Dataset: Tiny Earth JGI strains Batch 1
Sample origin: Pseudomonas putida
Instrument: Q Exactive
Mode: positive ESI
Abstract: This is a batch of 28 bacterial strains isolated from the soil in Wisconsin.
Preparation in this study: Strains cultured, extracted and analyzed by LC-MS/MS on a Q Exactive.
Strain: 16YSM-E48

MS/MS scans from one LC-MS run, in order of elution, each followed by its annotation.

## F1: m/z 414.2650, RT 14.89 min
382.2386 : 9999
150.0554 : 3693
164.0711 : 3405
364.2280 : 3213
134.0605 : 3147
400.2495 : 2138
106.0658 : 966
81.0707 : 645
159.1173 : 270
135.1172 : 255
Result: Ion formula C25H36NO4+; adduct and structure open. Estimated probability 0.99.
Annotated peaks: 400.2495 C24H34NO4+ loss of CH2 | 382.2386 C24H32NO3+ loss of CH4O | 364.2280 C24H30NO2+ loss of CH6O2 | 164.0711 C9H10NO2+ | 150.0554 C8H8NO2+ | 134.0605 C8H8NO+ | 106.0658 C7H8N+ | 81.0707 C6H9+

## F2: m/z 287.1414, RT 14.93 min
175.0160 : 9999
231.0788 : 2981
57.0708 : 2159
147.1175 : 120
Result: Ion C14H24O4P+, likely [M+H]+ of C14H23O4P; structure open. Estimated probability 0.99.
Annotated peaks: 231.0788 C10H16O4P+ loss of C4H8 | 175.0160 C6H8O4P+ loss of C8H16 | 57.0708 C4H9+
Ranked candidates for C14H23O4P [M+H]+: (2,4-ditert-butylphenyl) dihydrogen phosphate, CC(C)(C)c1ccc(OP(=O)(O)O)c(C(C)(C)C)c1 (0.30) | (3,5-ditert-butylphenyl) dihydrogen phosphate, CC(C)(C)c1cc(OP(=O)(O)O)cc(C(C)(C)C)c1 (0.20) | not listed (0.50)

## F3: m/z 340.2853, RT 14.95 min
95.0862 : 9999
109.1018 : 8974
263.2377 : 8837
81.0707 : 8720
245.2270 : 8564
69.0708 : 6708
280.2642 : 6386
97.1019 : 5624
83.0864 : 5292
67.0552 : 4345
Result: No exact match. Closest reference: Neodihydroprotolichesterinic acid, CC1C(=O)OC(CCCCCCCCCC(C)(C)C)C1C(=O)O ([M+CH3CN+H]+ 368.2795), shifted by -27.9949 (-CO). 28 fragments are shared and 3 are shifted. Likely C18H34O3, observed as [M+CH3CN+H]+. The link is tentative.
Annotated peaks: 263.2377 C18H31O+ loss of C2H7NO2 | 245.2270 C18H29+ loss of C2H9NO3 | 109.1018 C8H13+ | 97.1019 C7H13+ | 95.0862 C7H11+ | 83.0864 C6H11+ | 81.0707 C6H9+ | 69.0708 C5H9+ | 67.0552 C5H7+

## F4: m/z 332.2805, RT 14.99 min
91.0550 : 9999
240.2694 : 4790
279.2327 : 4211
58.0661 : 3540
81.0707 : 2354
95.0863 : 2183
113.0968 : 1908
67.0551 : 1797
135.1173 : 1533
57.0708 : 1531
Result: Ion formula C18H38NO4+; adduct and structure open. Estimated probability 0.97.
Annotated peaks: 279.2327 C18H31O2+ loss of 2 H2O + NH3 | 240.2694 C16H34N+ loss of C2H4O4 | 135.1173 C10H15+ loss of C8H23NO4 | 113.0968 C7H13O+ | 95.0863 C7H11+ | 91.0550 C7H7+ | 81.0707 C6H9+ | 67.0551 C5H7+ | 57.0708 C4H9+

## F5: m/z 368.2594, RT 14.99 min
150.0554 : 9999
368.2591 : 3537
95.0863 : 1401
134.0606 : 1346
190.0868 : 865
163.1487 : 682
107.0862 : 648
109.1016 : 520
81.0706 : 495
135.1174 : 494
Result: Ion formula C24H34NO2+; adduct and structure open. Likely class: Prenol lipids. Estimated probability 1.00.
Annotated peaks: 368.2591 precursor | 190.0868 C11H12NO2+ loss of C13H22 | 163.1487 C12H19+ | 150.0554 C8H8NO2+ | 135.1174 C10H15+ | 134.0606 C8H8NO+ | 109.1016 C8H13+ | 107.0862 C8H11+ | 95.0863 C7H11+ | 81.0706 C6H9+

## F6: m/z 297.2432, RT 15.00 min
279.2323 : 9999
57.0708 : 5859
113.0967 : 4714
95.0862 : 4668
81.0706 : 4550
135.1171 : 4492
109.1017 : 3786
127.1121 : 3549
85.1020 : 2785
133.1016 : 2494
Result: Ion formula C18H33O3+; adduct and structure open. Estimated probability 1.00.
Annotated peaks: 279.2323 C18H31O2+ loss of H2O | 135.1171 C10H15+ loss of C8H18O3 | 133.1016 C10H13+ loss of C8H20O3 | 127.1121 C8H15O+ loss of C10H18O2 | 113.0967 C7H13O+ loss of C11H20O2 | 109.1017 C8H13+ loss of C10H20O3 | 95.0862 C7H11+ | 85.1020 C6H13+ | 81.0706 C6H9+ | 57.0708 C4H9+

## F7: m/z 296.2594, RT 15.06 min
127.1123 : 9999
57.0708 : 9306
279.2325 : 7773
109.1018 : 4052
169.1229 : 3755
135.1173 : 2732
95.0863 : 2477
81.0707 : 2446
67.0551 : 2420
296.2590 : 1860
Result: Ion formula C18H34NO2+; adduct and structure open. Estimated probability 0.99.
Annotated peaks: 296.2590 precursor | 279.2325 C18H31O2+ loss of NH3 | 169.1229 C10H17O2+ loss of C8H17N | 135.1173 C10H15+ loss of C8H19NO2 | 127.1123 C8H15O+ loss of C10H19NO | 109.1018 C8H13+ loss of C10H21NO2 | 95.0863 C7H11+ | 81.0707 C6H9+ | 67.0551 C5H7+ | 57.0708 C4H9+

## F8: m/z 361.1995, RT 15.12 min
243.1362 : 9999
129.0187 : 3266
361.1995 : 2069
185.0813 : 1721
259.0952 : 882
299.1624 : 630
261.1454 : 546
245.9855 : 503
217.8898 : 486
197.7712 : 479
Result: Ion formula C19H30NaO5+; adduct and structure open. Another ion of the same compound would help confirm this. Estimated probability 0.96.
Annotated peaks: 361.1995 precursor | 299.1624 C17H24NaO3+ loss of C2H6O2 | 259.0952 C13H16NaO4+ loss of C6H14O | 243.1362 C14H20NaO2+ loss of C5H10O3 | 185.0813 C9H13O4+ loss of C10H17NaO | 129.0187 C5H5O4+

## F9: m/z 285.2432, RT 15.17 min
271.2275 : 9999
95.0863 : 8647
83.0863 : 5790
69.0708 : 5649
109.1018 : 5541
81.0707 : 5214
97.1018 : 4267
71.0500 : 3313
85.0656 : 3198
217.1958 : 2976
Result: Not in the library, but it fragments like Methyl 12-hydroxyoctadecanoate (CCCCCCC(O)CCCCCCCCCCC(=O)OC) offset by -30.0470 = -C2H6. (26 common, 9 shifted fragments) That gives C17H32O3 ([M+H]+). The formula is firmer than the structure.
Annotated peaks: 217.1958 C16H25+ loss of CH8O3 | 109.1018 C8H13+ loss of C9H20O3 | 97.1018 C7H13+ loss of C10H20O3 | 95.0863 C7H11+ loss of C10H22O3 | 85.0656 C5H9O+ | 83.0863 C6H11+ | 81.0707 C6H9+ | 71.0500 C4H7O+ | 69.0708 C5H9+

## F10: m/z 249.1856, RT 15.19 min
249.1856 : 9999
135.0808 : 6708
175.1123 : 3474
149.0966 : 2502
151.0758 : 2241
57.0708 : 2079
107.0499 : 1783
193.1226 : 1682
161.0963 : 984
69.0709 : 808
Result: Ion formula C16H25O2+; adduct and structure open. Estimated probability 1.00.
Annotated peaks: 249.1856 precursor | 193.1226 C12H17O2+ loss of C4H8 | 175.1123 C12H15O+ loss of C4H10O | 161.0963 C11H13O+ loss of C5H12O | 151.0758 C9H11O2+ loss of C7H14 | 149.0966 C10H13O+ loss of C6H12O | 135.0808 C9H11O+ loss of C7H14O | 107.0499 C7H7O+ loss of C9H18O | 69.0709 C5H9+ loss of C11H16O2 | 57.0708 C4H9+ loss of C12H16O2

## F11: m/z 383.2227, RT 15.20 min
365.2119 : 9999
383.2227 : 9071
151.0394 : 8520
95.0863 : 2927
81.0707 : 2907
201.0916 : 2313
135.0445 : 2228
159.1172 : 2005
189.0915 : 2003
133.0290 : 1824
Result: Ion formula C24H31O4+; adduct and structure open. Estimated probability 1.00.
Annotated peaks: 383.2227 precursor | 365.2119 C24H29O3+ loss of H2O | 201.0916 C13H13O2+ loss of C11H18O2 | 189.0915 C12H13O2+ loss of C12H18O2 | 159.1172 C12H15+ | 151.0394 C8H7O3+ | 135.0445 C8H7O2+ | 133.0290 C8H5O2+ | 95.0863 C7H11+ | 81.0707 C6H9+

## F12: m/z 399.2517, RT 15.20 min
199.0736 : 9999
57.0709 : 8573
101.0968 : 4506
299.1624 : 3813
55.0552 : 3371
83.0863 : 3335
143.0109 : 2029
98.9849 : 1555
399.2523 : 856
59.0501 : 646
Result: C18H39O7P, seen as [M+H]+; assigned to Tri(butoxyethyl)phosphate, CCCCOCCOP(=O)(OCCOCCCC)OCCOCCCC. Likely class: Organic phosphoric acids and derivatives. Estimated probability 0.97.
Annotated peaks: 399.2523 precursor | 299.1624 C12H28O6P+ from *OP(=O)(OCCOCCCC)OCCOCCCC | 199.0736 C6H16O5P+ | 143.0109 C2H8O5P+ | 101.0968 C6H13O+ from *CCOCCCC | 98.9849 H4O4P+ | 83.0863 C6H11+ | 59.0501 C3H7O+ | 57.0709 C4H9+ from *CCCC | 55.0552 C4H7+
Ranked candidates for C18H39O7P [M+H]+: Tri(butoxyethyl)phosphate, CCCCOCCOP(=O)(OCCOCCCC)OCCOCCCC (0.97) | not listed (0.03)

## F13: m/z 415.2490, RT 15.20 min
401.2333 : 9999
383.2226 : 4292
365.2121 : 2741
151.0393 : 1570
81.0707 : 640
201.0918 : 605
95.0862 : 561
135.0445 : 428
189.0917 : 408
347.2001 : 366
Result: Ion formula C25H35O5+; adduct and structure open. Estimated probability 1.00.
Annotated peaks: 401.2333 C24H33O5+ loss of CH2 | 383.2226 C24H31O4+ loss of CH4O | 365.2121 C24H29O3+ loss of CH6O2 | 201.0918 C13H13O2+ | 189.0917 C12H13O2+ | 151.0393 C8H7O3+ | 135.0445 C8H7O2+ | 95.0862 C7H11+ | 81.0707 C6H9+

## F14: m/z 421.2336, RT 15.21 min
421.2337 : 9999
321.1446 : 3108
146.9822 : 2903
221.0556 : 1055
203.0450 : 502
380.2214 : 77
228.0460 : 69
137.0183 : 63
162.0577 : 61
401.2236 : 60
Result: Ion C18H39NaO7P+, likely [M+Na]+ of C18H39O7P; structure open. Likely class: Organic phosphoric acids and derivatives. Estimated probability 1.00.
Annotated peaks: 421.2337 precursor | 321.1446 C12H27NaO6P+ loss of C6H12O | 221.0556 C6H15NaO5P+ | 203.0450 C6H13NaO4P+ | 146.9822 C2H5NaO4P+
Ranked candidates for C18H39O7P [M+Na]+: Tri(butoxyethyl)phosphate, CCCCOCCOP(=O)(OCCOCCCC)OCCOCCCC (0.17) | not listed (0.83)

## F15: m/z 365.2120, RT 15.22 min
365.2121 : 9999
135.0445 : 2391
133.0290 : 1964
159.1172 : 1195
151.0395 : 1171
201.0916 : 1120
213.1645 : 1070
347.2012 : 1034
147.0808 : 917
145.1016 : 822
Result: Ion formula C24H29O3+; adduct and structure open. Estimated probability 0.98.
Annotated peaks: 365.2121 precursor | 347.2012 C24H27O2+ loss of H2O | 213.1645 C16H21+ loss of C8H8O3 | 201.0916 C13H13O2+ loss of C11H16O | 159.1172 C12H15+ | 151.0395 C8H7O3+ | 147.0808 C10H11O+ | 145.1016 C11H13+ | 135.0445 C8H7O2+ | 133.0290 C8H5O2+

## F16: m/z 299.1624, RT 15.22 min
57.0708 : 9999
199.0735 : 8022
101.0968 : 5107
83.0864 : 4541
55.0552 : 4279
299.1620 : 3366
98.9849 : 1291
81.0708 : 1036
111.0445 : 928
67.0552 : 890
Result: [M+H]+, C12H27O6P, CCCCOCCOP(=O)(O)OCCOCCCC, Bis(2-butoxyethyl) hydrogen phosphate [level 2] May be an in-source fragment of F12.
Annotated peaks: 299.1620 precursor | 199.0735 C6H16O5P+ from *OP(=O)(O)OCCOCCCC | 101.0968 C6H13O+ from *CCOCCCC | 98.9849 H4O4P+ | 83.0864 C6H11+ | 57.0708 C4H9+ from *CCCC | 55.0552 C4H7+

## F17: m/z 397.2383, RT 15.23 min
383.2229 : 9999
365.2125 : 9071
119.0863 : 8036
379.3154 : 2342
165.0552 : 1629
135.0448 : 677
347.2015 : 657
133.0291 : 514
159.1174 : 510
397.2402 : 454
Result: Ion formula C25H33O4+; adduct and structure open. Estimated probability 0.93.
Annotated peaks: 397.2402 precursor | 383.2229 C24H31O4+ loss of CH2 | 365.2125 C24H29O3+ loss of CH4O | 347.2015 C24H27O2+ loss of CH6O2 | 165.0552 C9H9O3+ | 159.1174 C12H15+ | 135.0448 C8H7O2+ | 133.0291 C8H5O2+ | 119.0863 C9H11+

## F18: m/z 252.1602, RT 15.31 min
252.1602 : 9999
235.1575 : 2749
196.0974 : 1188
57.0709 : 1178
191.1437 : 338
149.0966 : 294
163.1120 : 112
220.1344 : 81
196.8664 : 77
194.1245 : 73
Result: Putatively 2,6-Di-tert-butyl-4-nitrophenol (C14H21NO3, [M+H]+): CC(C)(C)c1cc([N+](=O)[O-])cc(C(C)(C)C)c1O.
Annotated peaks: 252.1602 precursor | 235.1575 C14H21NO2+• | 220.1344 C13H18NO2+ loss of CH4O | 196.0974 C10H14NO3+ from *c1cc([N+](=O)[O-])cc(C(C)(C)C)c1O | 191.1437 C13H19O+ loss of CH3NO2 | 163.1120 C11H15O+ loss of C3H7NO2 | 149.0966 C10H13O+ loss of C4H9NO2 | 57.0709 C4H9+ from *C(C)(C)C

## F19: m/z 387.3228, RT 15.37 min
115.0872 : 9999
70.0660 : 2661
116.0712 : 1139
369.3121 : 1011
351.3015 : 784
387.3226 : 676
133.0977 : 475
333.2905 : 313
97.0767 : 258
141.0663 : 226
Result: C21H42N2O4, [M+H]+: 3-hydroxyhexadecanoyl ornithine or an isomer (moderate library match). CCCCCCCCCCCCCC(O)CC(=O)NC(CCCN)C(=O)O Ambiguous: (3-hydroxypentadecanoyl)lysine fits too.
Annotated peaks: 387.3226 precursor | 369.3121 C21H41N2O3+ loss of H2O | 351.3015 C21H39N2O2+ loss of 2 H2O | 133.0977 C5H13N2O2+ | 116.0712 C5H10NO2+ | 115.0872 C5H11N2O+ | 70.0660 C4H8N+

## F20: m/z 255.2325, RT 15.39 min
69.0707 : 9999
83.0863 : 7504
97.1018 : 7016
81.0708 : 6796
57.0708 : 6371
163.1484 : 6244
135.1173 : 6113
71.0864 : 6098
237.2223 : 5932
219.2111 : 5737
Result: Ion formula C16H31O2+; adduct and structure open. Estimated probability 1.00.
Annotated peaks: 237.2223 C16H29O+ loss of H2O | 219.2111 C16H27+ loss of 2 H2O | 135.1173 C10H15+ loss of C6H16O2 | 97.1018 C7H13+ loss of C9H18O2 | 83.0863 C6H11+ loss of C10H20O2 | 81.0708 C6H9+ loss of C10H22O2 | 71.0864 C5H11+ loss of C11H20O2 | 69.0707 C5H9+ loss of C11H22O2 | 57.0708 C4H9+ loss of C12H22O2

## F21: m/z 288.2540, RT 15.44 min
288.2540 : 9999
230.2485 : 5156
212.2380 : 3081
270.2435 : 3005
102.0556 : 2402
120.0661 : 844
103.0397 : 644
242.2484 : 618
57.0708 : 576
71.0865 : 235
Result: Ion C16H34NO3+, likely [M+H]+ of C16H33NO3; structure open. Estimated probability 0.97.
Annotated peaks: 288.2540 precursor | 270.2435 C16H32NO2+ loss of H2O | 242.2484 C15H32NO+ loss of CH2O2 | 230.2485 C14H32NO+ loss of C2H2O2 | 212.2380 C14H30N+ loss of C2H4O3 | 120.0661 C4H10NO3+ loss of C12H24 | 103.0397 C4H7O3+ loss of C12H27N | 102.0556 C4H8NO2+ loss of C12H26O | 71.0865 C5H11+ | 57.0708 C4H9+

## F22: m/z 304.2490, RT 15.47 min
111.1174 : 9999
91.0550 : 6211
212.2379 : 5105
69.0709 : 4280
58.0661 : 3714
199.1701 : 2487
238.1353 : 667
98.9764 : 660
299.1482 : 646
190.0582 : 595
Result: Ion formula C16H34NO4+; adduct and structure open. Estimated probability 0.99.
Annotated peaks: 212.2379 C14H30N+ loss of C2H4O4 | 199.1701 C12H23O2+ loss of C4H11NO2 | 111.1174 C8H15+ loss of C8H19NO4 | 91.0550 C7H7+ | 69.0709 C5H9+

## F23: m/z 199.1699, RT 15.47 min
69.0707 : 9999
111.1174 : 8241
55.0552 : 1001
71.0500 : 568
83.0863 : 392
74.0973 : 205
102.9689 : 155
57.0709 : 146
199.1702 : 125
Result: Ion formula C12H23O2+; adduct and structure open. Estimated probability 1.00.
Annotated peaks: 199.1702 precursor | 111.1174 C8H15+ loss of C4H8O2 | 71.0500 C4H7O+ loss of C8H16O | 69.0707 C5H9+ loss of C7H14O2 | 55.0552 C4H7+ loss of C8H16O2
Ranked candidates for C12H24O3 [M+H-H2O]+: CC(C)C(=O)OCC(C)(C)C(O)C(C)C (0.16) | not listed (0.84)

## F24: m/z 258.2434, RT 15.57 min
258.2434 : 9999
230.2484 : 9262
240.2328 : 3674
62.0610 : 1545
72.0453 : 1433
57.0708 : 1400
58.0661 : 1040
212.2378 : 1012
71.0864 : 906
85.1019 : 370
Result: Ion C15H32NO2+, likely [M+H]+ of C15H31NO2; structure open. Likely class: Carboxylic acids and derivatives. Estimated probability 0.93.
Annotated peaks: 258.2434 precursor | 240.2328 C15H30NO+ loss of H2O | 230.2484 C14H32NO+ loss of CO | 212.2378 C14H30N+ loss of CH2O2 | 85.1019 C6H13+ loss of C9H19NO2 | 72.0453 C3H6NO+ loss of C12H26O | 71.0864 C5H11+ loss of C10H21NO2 | 62.0610 C2H8NO+ loss of C13H24O | 58.0661 C3H8N+ | 57.0708 C4H9+
Ranked candidates for C15H31NO2 [M+H]+: CCCCCCCCCCCCN(C=O)CCO (in silico) (0.20) | not listed (0.80)

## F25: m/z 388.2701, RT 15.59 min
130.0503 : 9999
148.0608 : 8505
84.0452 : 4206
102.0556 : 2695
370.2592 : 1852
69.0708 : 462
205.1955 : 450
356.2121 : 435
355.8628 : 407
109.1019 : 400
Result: Ion C20H38NO6+, likely [M+H]+ of C20H37NO6; structure open. Likely class: Carboxylic acids and derivatives. Estimated probability 0.98.
Annotated peaks: 370.2592 C20H36NO5+ loss of H2O | 205.1955 C15H25+ loss of C5H13NO6 | 148.0608 C5H10NO4+ | 130.0503 C5H8NO3+ | 109.1019 C8H13+ | 102.0556 C4H8NO2+ | 84.0452 C4H6NO+ | 69.0708 C5H9+

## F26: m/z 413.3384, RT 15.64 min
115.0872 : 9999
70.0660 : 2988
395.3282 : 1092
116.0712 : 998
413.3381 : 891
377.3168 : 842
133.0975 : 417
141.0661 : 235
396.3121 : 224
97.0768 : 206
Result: Ion C23H45N2O4+, likely [M+H]+ of C23H44N2O4; structure open. Likely class: Carboxylic acids and derivatives. Estimated probability 0.96.
Annotated peaks: 413.3381 precursor | 395.3282 C23H43N2O3+ loss of H2O | 377.3168 C23H41N2O2+ loss of 2 H2O | 133.0975 C5H13N2O2+ | 116.0712 C5H10NO2+ | 115.0872 C5H11N2O+ | 70.0660 C4H8N+

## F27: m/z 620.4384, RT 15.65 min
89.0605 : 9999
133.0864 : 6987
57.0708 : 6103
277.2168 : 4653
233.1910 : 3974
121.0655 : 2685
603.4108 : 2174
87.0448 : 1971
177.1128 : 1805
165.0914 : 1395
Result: Ion C32H62NO10+, likely [M+NH4]+ of C32H58O10; structure open. Estimated probability 0.99.
Annotated peaks: 603.4108 C32H59O10+ loss of NH3 | 277.2168 C18H29O2+ | 233.1910 C16H25O+ | 177.1128 C8H17O4+ | 165.0914 C10H13O2+ | 133.0864 C6H13O3+ | 121.0655 C8H9O+ | 89.0605 C4H9O2+ | 87.0448 C4H7O2+ | 57.0708 C4H9+
Ranked candidates for C32H58O10 [M+NH4]+: Igepal CA, CC(C)(C)CC(C)(C)c1ccc(OCCOCCOCCOCCOCCOCCOCCOCCOCCO)cc1 (0.48) | CCCCCCCCc1ccc(OCCOCCOCCOCCOCCOCCOCCOCCOCCO)cc1 (0.10) | not listed (0.42)

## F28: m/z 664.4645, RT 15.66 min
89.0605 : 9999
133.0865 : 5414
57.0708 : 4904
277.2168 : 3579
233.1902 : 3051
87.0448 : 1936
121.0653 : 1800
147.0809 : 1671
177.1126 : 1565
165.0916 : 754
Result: Ion C34H66NO11+, likely [M+NH4]+ of C34H62O11; structure open. Estimated probability 0.96.
Annotated peaks: 277.2168 C18H29O2+ | 233.1902 C16H25O+ | 177.1126 C8H17O4+ | 165.0916 C10H13O2+ | 147.0809 C10H11O+ | 133.0865 C6H13O3+ | 121.0653 C8H9O+ | 89.0605 C4H9O2+ | 87.0448 C4H7O2+ | 57.0708 C4H9+
Ranked candidates for C34H62O11 [M+NH4]+: Oxtoxynol-10, CC(C)(C)CC(C)(C)c1ccc(OCCOCCOCCOCCOCCOCCOCCOCCOCCOCCO)cc1 (0.48) | CCCCCCCCc1ccc(OCCOCCOCCOCCOCCOCCOCCOCCOCCOCCO)cc1 (0.10) | not listed (0.42)

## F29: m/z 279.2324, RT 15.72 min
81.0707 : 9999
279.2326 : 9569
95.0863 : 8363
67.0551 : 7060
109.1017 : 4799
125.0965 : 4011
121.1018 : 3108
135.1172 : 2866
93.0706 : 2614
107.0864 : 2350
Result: Ion formula C18H31O2+; adduct and structure open. Likely class: Fatty Acyls. Estimated probability 1.00.
Annotated peaks: 279.2326 precursor | 135.1172 C10H15+ loss of C8H16O2 | 125.0965 C8H13O+ loss of C10H18O | 121.1018 C9H13+ loss of C9H18O2 | 109.1017 C8H13+ loss of C10H18O2 | 107.0864 C8H11+ loss of C10H20O2 | 95.0863 C7H11+ loss of C11H20O2 | 93.0706 C7H9+ loss of C11H22O2 | 81.0707 C6H9+ loss of C12H22O2 | 67.0551 C5H7+

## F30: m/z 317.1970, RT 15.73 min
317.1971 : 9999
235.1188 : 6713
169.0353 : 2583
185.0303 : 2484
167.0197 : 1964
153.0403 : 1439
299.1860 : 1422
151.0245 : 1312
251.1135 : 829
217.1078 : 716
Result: No annotation.
